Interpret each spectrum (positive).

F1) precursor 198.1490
100.0758:316 C5H10NO+;122.0965:190 C8H12N+;123.0805:160 C8H11O+;138.1279:22 C9H16N+;140.1070:33 C8H14NO+;166.0864:103;180.1028:19;180.1384:210 C11H18NO+;181.1223:19 C11H17O2+;198.1488:1000 C11H20NO2+ precursor
Identity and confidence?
Ion formula C11H20NO2+; adduct and structure open. Estimated probability 0.96. Eluted at 2.5 min.

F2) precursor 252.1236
102.0551:28;148.0752:13;160.0757:11;164.1436:10;188.1070:26;206.1178:36;216.1024:42 C13H14NO2+;234.1129:1000 C13H16NO3+;252.1238:287 C13H18NO4+ precursor
Annotation?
Likely formula C13H17NO4 ([M+H]+, ion C13H18NO4+). Estimated probability 0.96. Eluted at 2.4 min.

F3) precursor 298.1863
89.0598:344 C4H9O2+;103.0391:654 C4H7O3+;121.0860:250 C5H13O3+;131.0704:247 C6H11O3+;133.0860:502 C6H13O3+;186.1125:271 C9H16NO3+;207.1229:519 C9H19O5+;235.1182:283 C10H19O6+;253.1284:1000 C10H21O7+;280.1900:226
Which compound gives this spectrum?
Ion formula C12H28NO7+; adduct and structure open. Estimated probability 1.00. Eluted at 2.6 min.

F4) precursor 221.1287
89.0599:26;146.0839:69 C9H10N2+•;163.0872:17;164.0948:18;175.1232:208 C11H15N2+;188.0945:19;193.1337:53 C11H17N2O+;203.0810:20;203.1180:441 C12H15N2O+;221.1285:1000 C12H17N2O2+ precursor
Which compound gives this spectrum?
Likely formula C12H16N2O2 ([M+H]+, ion C12H17N2O2+). Estimated probability 0.76. Eluted at 2.5 min.

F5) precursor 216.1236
98.0602:862 C5H8NO+;113.0598:358 C6H9O2+;124.0760:165 C7H10NO+;125.0599:256 C7H9O2+;140.0708:695 C7H10NO2+;142.0864:176 C7H12NO2+;156.1022:397 C8H14NO2+;166.0865:212 C9H12NO2+;184.0970:157 C9H14NO3+;216.1232:1000 C10H18NO4+ precursor
Best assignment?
Ion formula C10H18NO4+; adduct and structure open. Estimated probability 1.00. Eluted at 2.3 min.

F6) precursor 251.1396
117.0911:42 C6H13O2+;138.1028:24;151.0866:22 C8H11N2O+;189.1388:45 C12H17N2+;205.1350:20;215.1191:22 C13H15N2O+;219.1129:48 C12H15N2O2+;233.0930:108;233.1291:171 C13H17N2O2+;251.1402:1000 C13H19N2O3+ precursor
Which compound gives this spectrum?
Ion formula C13H19N2O3+; adduct and structure open. Estimated probability 0.95. Eluted at 2.3 min.

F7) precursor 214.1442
88.0395:37 C3H6NO2+;93.0701:42 C7H9+;119.0858:187 C9H11+;133.1014:104 C10H13+;136.1123:315 C9H14N+;142.0865:85 C7H12NO2+;154.1228:148 C9H16NO+;178.1228:54 C11H16NO+;196.1333:263 C11H18NO2+;214.1439:1000 C11H20NO3+ precursor
What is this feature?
Ion formula C11H20NO3+; adduct and structure open. Estimated probability 1.00. Eluted at 2.3 min.

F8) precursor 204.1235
81.0702:355 C6H9+;109.0650:330 C7H9O+;126.0915:760;127.0755:200 C7H11O2+;129.0911:171 C7H13O2+;141.0911:1000 C8H13O2+;154.0865:534 C8H12NO2+;169.0862:681 C9H13O3+;187.0968:321 C9H15O4+;204.1224:272 C9H18NO4+ precursor
Best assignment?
Ion formula C9H18NO4+; adduct and structure open. Estimated probability 1.00. Eluted at 2.4 min.

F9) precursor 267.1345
113.0602:50 C6H9O2+;117.0912:38 C6H13O2+;145.0862:55 C7H13O3+;189.1031:61 C11H13N2O+;203.1190:61 C12H15N2O+;221.1297:57 C12H17N2O2+;231.1146:73;249.0917:38;249.1239:452 C13H17N2O3+;267.1349:1000 C13H19N2O4+ precursor
Which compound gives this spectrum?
Likely formula C13H18N2O4 ([M+H]+, ion C13H19N2O4+). Estimated probability 0.71. Eluted at 2.3 min.

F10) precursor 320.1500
164.1438:51 C11H18N+;202.1230:40 C13H16NO+;230.1543:180 C15H20NO+;238.1230:69 C16H16NO+;258.1492:102 C16H20NO2+;261.0888:31;284.1287:71 C17H18NO3+;302.1393:272 C17H20NO4+;303.1000:37;320.1502:1000 C17H22NO5+ precursor
Annotation?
Likely formula C17H21NO5 ([M+H]+, ion C17H22NO5+). Estimated probability 0.96. Eluted at 2.3 min.

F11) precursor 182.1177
94.0652:145 C6H8N+;111.0805:85 C7H11O+;112.0758:84 C6H10NO+;136.0758:94 C8H10NO+;140.0707:758 C7H10NO2+;150.0916:320 C9H12NO+;154.1227:104 C9H16NO+;164.0707:335;164.1070:528 C10H14NO+;182.1171:1000 C10H16NO2+ precursor
Annotation?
Ion formula C10H16NO2+; adduct and structure open. Estimated probability 0.97. Eluted at 2.5 min.

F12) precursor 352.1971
83.0494:117 C5H7O+;85.0286:380 C4H5O2+;88.0759:95 C4H10NO+;97.0649:231 C6H9O+;112.0759:116 C6H10NO+;125.0599:108 C7H9O2+;143.0704:329 C7H11O3+;160.0970:87 C7H14NO3+;174.1127:1000 C8H16NO3+;334.1857:135 C15H28NO7+
Best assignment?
Tentative composition C15H30NO8+. Estimated probability 0.90. Eluted at 2.4 min.

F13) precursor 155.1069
85.0650:140 C5H9O+;93.0701:102 C7H9+;95.0493:133 C6H7O+;95.0857:392 C7H11+;97.0649:988 C6H9O+;99.0442:547 C5H7O2+;109.0650:144 C7H9O+;109.1013:119 C8H13+;137.0963:186 C9H13O+;155.1068:1000 C9H15O2+ precursor
Identity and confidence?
Ion formula C9H15O2+; adduct and structure open. Estimated probability 1.00. Eluted at 2.1 min.

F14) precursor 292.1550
96.0810:21 C6H10N+;110.0966:24 C7H12N+;122.0603:20 C7H8NO+;124.0395:17 C6H6NO2+;162.0914:26 C10H12NO+;192.0657:15 C10H10NO3+;214.0878:18;274.1089:61;274.1447:95 C16H20NO3+;292.1554:1000 C16H22NO4+ precursor
Best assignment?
Ion formula C16H22NO4+; adduct and structure open. Estimated probability 0.99. Eluted at 2.3 min.

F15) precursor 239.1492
87.0442:15;89.0599:1000 C4H9O2+;107.0704:22;114.0662:13;126.0916:25;133.0860:423 C6H13O3+;151.0967:33;177.1126:40;195.1235:21;221.1287:32
What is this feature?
Ion formula C10H23O6+; adduct and structure open. Possibly formed in the source. Estimated probability 1.00. Eluted at 2.5 min.

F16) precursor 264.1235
140.0706:16 C7H10NO2+;150.1281:25 C10H16N+;160.1122:32 C11H14N+;218.1179:59 C13H16NO2+;220.1328:16 C13H18NO2+;222.1126:22 C12H16NO3+;228.1022:24 C14H14NO2+;246.1126:168 C14H16NO3+;246.1499:18;264.1236:1000 C14H18NO4+ precursor
What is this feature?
Ion formula C14H18NO4+; adduct and structure open. Estimated probability 1.00. Eluted at 2.1 min.

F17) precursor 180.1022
120.0809:138 C8H10N+;136.0760:21;138.0915:1000 C8H12NO+;152.1072:12;162.0553:11;162.0915:20;162.1280:33;180.1019:276 C10H14NO2+ precursor
Best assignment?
Ion formula C10H14NO2+; adduct and structure open. Estimated probability 1.00. Eluted at 2.4 min.

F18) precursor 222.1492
87.0443:49 C4H7O2+;91.0543:634 C7H7+;130.0864:130 C6H12NO2+;162.1278:112 C11H16N+;164.1071:95 C10H14NO+;176.1074:83 C11H14NO+;204.1025:185;204.1210:73;204.1391:247 C13H18NO+;222.1492:1000 C13H20NO2+ precursor
Best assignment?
Ion formula C13H20NO2+; adduct and structure open. Estimated probability 1.00. Eluted at 2.5 min.

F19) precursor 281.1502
123.0794:11;124.0759:12 C7H10NO+;190.0860:11 C11H12NO2+;207.1137:29 C11H15N2O2+;221.1301:11;235.1110:19;245.1290:191 C14H17N2O2+;263.1043:46;263.1398:215 C14H19N2O3+;281.1509:1000 C14H21N2O4+ precursor
What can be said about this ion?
Ion formula C14H21N2O4+; adduct and structure open. Estimated probability 0.99. Eluted at 2.3 min.
Candidates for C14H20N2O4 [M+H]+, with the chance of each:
  NCCCC(NC(Cc1ccccc1)C(=O)O)C(=O)O: 0.16
  2,5-bis(propylamino)terephthalic acid, CCCNc1cc(C(=O)O)c(NCCC)cc1C(=O)O: 0.09
  none of these: 0.75

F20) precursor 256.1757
87.0442:13;89.0598:1000 C4H9O2+ (piece *CCOCCO);107.0703:17;133.0859:684 C6H13O3+ (piece *CCOCCOCCO);151.0965:61 C6H15O4+ (piece *OCCOCCOCCO);177.1121:100 C8H17O4+ (piece *CCOCCOCCOCCO);195.1227:51 C8H19O5+ (piece *OCCOCCOCCOCCO);239.1490:666 C10H23O6+
Identity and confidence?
[M+NH4]+ of C10H22O6: pentaethylene glycol, OCCOCCOCCOCCOCCO. Estimated probability 0.91. Eluted at 2.5 min.
Candidates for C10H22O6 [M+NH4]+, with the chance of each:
  pentaethylene glycol, OCCOCCOCCOCCOCCO: 0.91
  none of these: 0.09

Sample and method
Source given for the study: environmental samples
Instrument: Q Exactive
Preparation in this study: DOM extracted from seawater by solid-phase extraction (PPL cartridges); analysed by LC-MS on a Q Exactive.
Sample: material: coral reef seawater dissolved organic matter; extract: solid-phase extraction (PPL); method: Q Exactive LC-MS; setting: coral reef
Study: DOM - Curacao Coral Reef
Keywords: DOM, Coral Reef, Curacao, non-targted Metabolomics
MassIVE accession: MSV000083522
